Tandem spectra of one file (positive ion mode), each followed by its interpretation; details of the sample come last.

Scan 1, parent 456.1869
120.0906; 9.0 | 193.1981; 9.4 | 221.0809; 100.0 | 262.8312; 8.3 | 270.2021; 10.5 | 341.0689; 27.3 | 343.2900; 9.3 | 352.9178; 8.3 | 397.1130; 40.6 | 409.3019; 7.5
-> No annotation. Observed at 3.2 min.

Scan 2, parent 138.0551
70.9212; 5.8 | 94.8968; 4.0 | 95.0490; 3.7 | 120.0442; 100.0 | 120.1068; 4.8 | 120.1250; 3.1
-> The ion is C7H8NO2+. Confidence 0.99. Observed at 3.5 min.
Fragment ions: 120.0442 C7H6NO+ (loss of H2O)

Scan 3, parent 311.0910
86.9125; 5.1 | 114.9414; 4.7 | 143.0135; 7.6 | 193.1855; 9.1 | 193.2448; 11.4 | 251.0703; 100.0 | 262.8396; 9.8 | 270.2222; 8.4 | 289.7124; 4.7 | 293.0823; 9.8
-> The ion is C18H15O5+. Confidence 0.91. Observed at 4.1 min.
Fragment ions: 251.0703 C16H11O3+ (loss of C2H4O2)

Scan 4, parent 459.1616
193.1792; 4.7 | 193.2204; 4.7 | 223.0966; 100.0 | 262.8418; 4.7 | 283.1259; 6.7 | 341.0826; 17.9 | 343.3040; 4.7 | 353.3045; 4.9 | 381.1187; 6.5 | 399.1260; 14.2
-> Unassigned. Observed at 5.1 min.

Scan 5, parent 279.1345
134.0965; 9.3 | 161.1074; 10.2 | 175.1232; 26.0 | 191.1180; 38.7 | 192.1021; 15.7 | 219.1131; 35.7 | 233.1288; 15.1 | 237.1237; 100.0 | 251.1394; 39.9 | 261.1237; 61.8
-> Ion C14H19N2O4+, likely [M+H]+ of C14H18N2O4; structure open. Confidence 0.95. Observed at 5.2 min.
Fragment ions: 261.1237 C14H17N2O3+ (loss of H2O); 251.1394 C13H19N2O3+ (loss of CO); 237.1237 C12H17N2O3+ (loss of C2H2O); 233.1288 C13H17N2O2+ (loss of CH2O2); 219.1131 C12H15N2O2+ (loss of C2H4O2); 192.1021 C11H14NO2+ (loss of C3H5NO2); 191.1180 C11H15N2O+ (loss of C3H4O3); 175.1232 C11H15N2+ (loss of C3H4O4); 161.1074 C10H13N2+ (loss of C4H6O4); 134.0965 C9H12N+ (loss of C5H7NO4)

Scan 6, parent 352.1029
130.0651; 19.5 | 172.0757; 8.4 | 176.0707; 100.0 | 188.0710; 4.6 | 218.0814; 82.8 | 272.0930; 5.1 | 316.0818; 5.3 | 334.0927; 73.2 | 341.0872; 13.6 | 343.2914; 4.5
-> Ion C16H18NO8+, likely [M+H]+ of C16H17NO8; structure open. Confidence 0.98. Observed at 5.6 min.
Fragment ions: 316.0818 C16H14NO6+ (loss of 2 H2O); 218.0814 C12H12NO3+ (loss of C4H6O5); 188.0710 C11H10NO2+ (loss of C5H8O6); 176.0707 C10H10NO2+ (loss of C6H8O6); 172.0757 C11H10NO+ (loss of C5H8O7); 130.0651 C9H8N+
Candidates for C16H17NO8 [M+H]+, with the chance of each: O=C(O)Cc1cn(C2OC(C(=O)O)C(O)C(O)C2O)c2ccccc12 (in silico): 0.17; other: 0.83

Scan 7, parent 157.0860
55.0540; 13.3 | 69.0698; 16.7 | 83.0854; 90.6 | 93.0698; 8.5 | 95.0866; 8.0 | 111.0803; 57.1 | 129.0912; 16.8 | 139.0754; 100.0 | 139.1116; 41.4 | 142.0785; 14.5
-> The ion is C8H13O3+. Confidence 1.00. Observed at 5.7 min.
Fragment ions: 139.0754 C8H11O2+ (loss of H2O); 129.0912 C7H13O2+ (loss of CO); 111.0803 C7H11O+ (loss of CH2O2); 93.0698 C7H9+ (loss of CH2O2 + H2O); 83.0854 C6H11+ (loss of C2H2O3); 69.0698 C5H9+ (loss of C3H4O3); 55.0540 C4H7+ (loss of C4H6O3)
Candidates, with the chance of each: 3,3,5-trimethyloxane-2,6-dione, CC1CC(C)(C)C(=O)OC1=O as [M+H]+: 0.14; 3-methyl-4-propan-2-yloxolane-2,5-dione, CC(C)C1C(=O)OC(=O)C1C as [M+H]+: 0.04; Suberic acid, O=C(O)CCCCCCC(=O)O as [M+H-H2O]+: 0.04; other: 0.78

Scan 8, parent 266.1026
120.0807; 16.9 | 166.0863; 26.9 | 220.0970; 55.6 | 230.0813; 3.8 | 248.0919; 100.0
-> Ion C13H16NO5+, likely [M+H]+ of C13H15NO5; structure open. Confidence 0.98. Observed at 5.8 min.
Fragment ions: 248.0919 C13H14NO4+ (loss of H2O); 220.0970 C12H14NO3+ (loss of CH2O2); 166.0863 C9H12NO2+ (loss of C4H4O3); 120.0807 C8H10N+ (loss of C5H6O5)
Candidates for C13H15NO5 [M+H]+, with the chance of each: N-succinyl-phenylalanine, O=C(O)CCC(=O)NC(Cc1ccccc1)C(=O)O: 0.45; other: 0.55

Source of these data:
Organism: Homo sapiens
Mass spectrometer: LTQ Orbitrap
Study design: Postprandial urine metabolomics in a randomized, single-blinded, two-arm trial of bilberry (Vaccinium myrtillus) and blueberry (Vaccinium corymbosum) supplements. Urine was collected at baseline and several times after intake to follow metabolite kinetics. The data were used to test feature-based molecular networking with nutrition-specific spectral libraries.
Treatment: blueberry (Vaccinium corymbosum) supplement
Method: positive ionization, DDA, LTQ Orbitrap
Time: 60 min
Material: urine
Title: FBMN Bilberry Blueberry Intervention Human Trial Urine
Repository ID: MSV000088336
